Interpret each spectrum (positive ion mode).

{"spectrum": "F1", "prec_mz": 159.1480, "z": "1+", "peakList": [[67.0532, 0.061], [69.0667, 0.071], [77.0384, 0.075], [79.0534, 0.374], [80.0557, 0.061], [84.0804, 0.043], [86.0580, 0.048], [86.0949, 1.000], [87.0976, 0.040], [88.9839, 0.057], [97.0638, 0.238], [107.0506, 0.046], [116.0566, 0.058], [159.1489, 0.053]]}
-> C8H19N2O+; most likely C8H18N2O as [M+H]+. No structure assigned. Confidence 0.93. Retention time: 0.3 min.
Peak formulas, by exact mass: 159.1489 C8H19N2O+ (precursor); 86.0949 C5H12N+ (C3H7NO lost); 84.0804 C5H10N+ (C3H9NO lost); 79.0534 C6H7+ (C2H12N2O lost); 77.0384 C6H5+ (C2H14N2O lost); 67.0532 C5H7+ (C3H12N2O lost)

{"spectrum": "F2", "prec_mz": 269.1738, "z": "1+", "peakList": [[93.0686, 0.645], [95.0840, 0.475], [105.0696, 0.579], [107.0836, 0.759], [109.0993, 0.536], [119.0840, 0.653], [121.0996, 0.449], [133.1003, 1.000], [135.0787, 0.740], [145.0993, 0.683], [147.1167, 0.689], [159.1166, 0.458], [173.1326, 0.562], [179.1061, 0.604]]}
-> The ion is C15H25O4+. Confidence 1.00. Retention time: 3.1 min.
Ranked candidates for C15H24O4 [M+H]+: 0.06 Deoxydihydro-artemisinin, CC1CCC2C(C)C(O)OC3OC4(C)CCC1C32O4; 0.04 CC1CCC2C(C)COC3OC4(C)CCC1C32OO4; 0.90 none of these
Peak formulas, by exact mass: 145.0993 C11H13+ (C4H12O4 lost); 135.0787 C9H11O+ (C6H14O3 lost); 133.1003 C10H13+ (C5H12O4 lost); 121.0996 C9H13+ (C6H12O4 lost); 119.0840 C9H11+ (C6H14O4 lost); 109.0993 C8H13+ (C7H12O4 lost); 107.0836 C8H11+ (C7H14O4 lost); 105.0696 C8H9+ (C7H16O4 lost); 95.0840 C7H11+ (C8H14O4 lost); 93.0686 C7H9+ (C8H16O4 lost)

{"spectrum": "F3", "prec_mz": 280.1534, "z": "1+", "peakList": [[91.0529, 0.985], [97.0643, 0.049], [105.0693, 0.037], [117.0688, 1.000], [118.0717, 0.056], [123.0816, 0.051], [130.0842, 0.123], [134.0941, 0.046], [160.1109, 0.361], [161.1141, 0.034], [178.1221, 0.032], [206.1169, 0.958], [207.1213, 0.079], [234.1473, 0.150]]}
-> The ion is C15H22NO4+. Class: Carboxylic acids and derivatives. Confidence 1.00. Retention time: 4.0 min.
Peak formulas, by exact mass: 234.1473 C14H20NO2+ (CH2O2 lost); 160.1109 C11H14N+ (C4H8O4 lost); 134.0941 C9H12N+ (C6H10O4 lost); 130.0842 C6H12NO2+ (C9H10O2 lost); 117.0688 C9H9+ (C6H13NO4 lost); 97.0643 C6H9O+ (C9H13NO3 lost); 91.0529 C7H7+ (C8H15NO4 lost)

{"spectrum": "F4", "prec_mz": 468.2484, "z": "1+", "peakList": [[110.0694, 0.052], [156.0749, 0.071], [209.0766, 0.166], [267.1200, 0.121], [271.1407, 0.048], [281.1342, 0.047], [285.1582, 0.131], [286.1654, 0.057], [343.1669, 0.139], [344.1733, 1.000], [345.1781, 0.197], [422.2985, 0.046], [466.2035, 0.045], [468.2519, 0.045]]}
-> The ion is C26H34N3O5+. May be an in-source fragment. Confidence 0.95. Retention time: 4.4 min.
Peak formulas, by exact mass: 344.1733 C24H24O2+•; 343.1669 C24H23O2+ (C2H11N3O3 lost); 271.1407 C16H19N2O2+ (C10H15NO3 lost); 267.1200 C14H19O5+; 156.0749 C6H10N3O2+; 110.0694 C5H8N3+

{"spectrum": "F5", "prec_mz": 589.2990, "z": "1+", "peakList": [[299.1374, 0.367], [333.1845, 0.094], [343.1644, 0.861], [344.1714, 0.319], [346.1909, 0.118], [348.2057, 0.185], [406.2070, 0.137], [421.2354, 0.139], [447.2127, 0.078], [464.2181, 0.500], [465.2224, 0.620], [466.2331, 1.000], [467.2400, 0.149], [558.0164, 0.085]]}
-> C33H41N4O6+; most likely C33H40N4O6 as [M+H]+. No structure assigned. Class: Tetrapyrroles and derivatives. Confidence 0.94. Retention time: 4.8 min.
Ranked candidates for C33H40N4O6 [M+H]+: 0.50 C=CC1=C(C)C(CC2=NC(=Cc3[nH]c(CC4NC(=O)C(C)=C4CC)c(C)c3CCC(=O)O)C(CCC(=O)O)=C2C)NC1=O; 0.50 none of these
Peak formulas, by exact mass: 466.2331 C31H32NO3+ (C2H9N3O3 lost); 465.2224 C28H33O6+ (C5H8N4 lost); 464.2181 C31H30NO3+ (C2H11N3O3 lost); 447.2127 C28H31O5+ (C5H10N4O lost); 421.2354 C28H29N4+ (C5H12O6 lost); 406.2070 C21H30N2O6+•; 348.2057 C24H28O2+•; 344.1714 C22H22N3O+; 343.1644 C22H21N3O+•

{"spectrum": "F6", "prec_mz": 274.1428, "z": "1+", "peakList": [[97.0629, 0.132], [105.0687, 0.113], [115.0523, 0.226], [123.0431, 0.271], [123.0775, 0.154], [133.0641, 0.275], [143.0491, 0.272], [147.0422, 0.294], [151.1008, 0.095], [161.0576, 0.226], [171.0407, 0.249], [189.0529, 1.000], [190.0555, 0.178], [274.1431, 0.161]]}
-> The ion is C16H20NO3+. Confidence 1.00. Retention time: 4.9 min.
Peak formulas, by exact mass: 274.1431 C16H20NO3+ (precursor); 189.0529 C11H9O3+ (C5H11N lost); 161.0576 C10H9O2+ (C6H11NO lost); 147.0422 C9H7O2+ (C7H13NO lost); 133.0641 C9H9O+ (C7H11NO2 lost); 115.0523 C9H7+ (C7H13NO3 lost); 105.0687 C8H9+ (C8H11NO3 lost); 97.0629 C6H9O+ (C10H11NO2 lost)

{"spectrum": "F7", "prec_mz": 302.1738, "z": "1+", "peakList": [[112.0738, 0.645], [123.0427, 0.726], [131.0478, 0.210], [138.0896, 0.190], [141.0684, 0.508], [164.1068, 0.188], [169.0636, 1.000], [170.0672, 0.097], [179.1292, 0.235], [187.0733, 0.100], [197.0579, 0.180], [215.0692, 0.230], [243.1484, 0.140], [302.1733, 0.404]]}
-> C18H24NO3+; most likely C18H23NO3 as [M+H]+. No structure assigned. Confidence 0.94. Retention time: 5.3 min.
Ranked candidates for C18H23NO3 [M+H]+: 0.11 O=C(C=CC=CCCc1ccc(O)c(O)c1)N1CCCCC1 (in silico); 0.89 none of these
Peak formulas, by exact mass: 302.1733 C18H24NO3+ (precursor); 215.0692 C13H11O3+ (C5H13N lost); 187.0733 C12H11O2+ (C6H13NO lost); 179.1292 C11H17NO+•; 169.0636 C12H9O+ (C6H15NO2 lost); 141.0684 C11H9+ (C7H15NO3 lost); 138.0896 C8H12NO+ (C10H12O2 lost); 131.0478 C9H7O+ (C9H17NO2 lost); 112.0738 C6H10NO+ (C12H14O2 lost)

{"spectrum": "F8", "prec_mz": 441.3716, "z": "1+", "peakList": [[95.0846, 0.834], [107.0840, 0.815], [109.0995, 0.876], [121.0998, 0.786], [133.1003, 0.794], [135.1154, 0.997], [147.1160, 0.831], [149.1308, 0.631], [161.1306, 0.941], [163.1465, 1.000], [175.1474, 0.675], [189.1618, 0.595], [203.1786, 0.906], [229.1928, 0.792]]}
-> The ion is C30H49O2+. Confidence 1.00. Retention time: 7.8 min.
Peak formulas, by exact mass: 229.1928 C17H25+; 189.1618 C14H21+; 163.1465 C12H19+; 161.1306 C12H17+; 149.1308 C11H17+; 147.1160 C11H15+; 135.1154 C10H15+; 133.1003 C10H13+; 121.0998 C9H13+; 109.0995 C8H13+; 107.0840 C8H11+; 95.0846 C7H11+

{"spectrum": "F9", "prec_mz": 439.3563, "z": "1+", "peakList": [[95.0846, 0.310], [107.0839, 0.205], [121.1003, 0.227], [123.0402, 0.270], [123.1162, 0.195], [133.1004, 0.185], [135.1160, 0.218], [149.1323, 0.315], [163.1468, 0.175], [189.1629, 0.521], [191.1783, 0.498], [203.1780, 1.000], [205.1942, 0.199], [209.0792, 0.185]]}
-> The ion is C30H47O2+. Confidence 1.00. Retention time: 8.3 min.
Ranked candidates: 0.20 Oleanolic acid, CC1(C)CCC2(C(=O)O)CCC3(C)C(=CCC4C5(C)CCC(O)C(C)(C)C5CCC43C)C2C1 as [M+H-H2O]+; 0.08 CC(C)C1CCC2=C3CCC4C5C6OC(=O)C5(CCC6(C)C)CCC4(C)C3(C)CCC21C as [M+H]+; 0.07 CC(C)C1=C2CCC3(C)C(CCC4C5C6OC(=O)C5(CCC6(C)C)CCC43C)C2(C)CC1 as [M+H]+; 0.06 CC1(C)CCC2(C(=O)O)CCC3(C)C(=CCC4C5(C)CC=CC(C)(C)C5CCC43C)C2C1 as [M+H]+; 0.05 CC1CCC2(C(=O)O)CCC3(C)C(=CCC4C5(C)CC=CC(C)(C)C5CCC43C)C2C1C as [M+H]+; 0.54 none of these
Peak formulas, by exact mass: 203.1780 C15H23+; 191.1783 C14H23+; 189.1629 C14H21+; 163.1468 C12H19+; 135.1160 C10H15+; 133.1004 C10H13+; 123.1162 C9H15+; 121.1003 C9H13+; 107.0839 C8H11+; 95.0846 C7H11+

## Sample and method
Study organism: Homo sapiens
Instrument: maXis
Preparation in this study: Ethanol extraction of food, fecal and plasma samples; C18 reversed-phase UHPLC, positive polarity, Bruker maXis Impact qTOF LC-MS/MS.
Extract: ethanol
Method: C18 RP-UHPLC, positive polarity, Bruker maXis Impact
Title: CIAO C18-LC-MS/MS Positive Polarity
Accession: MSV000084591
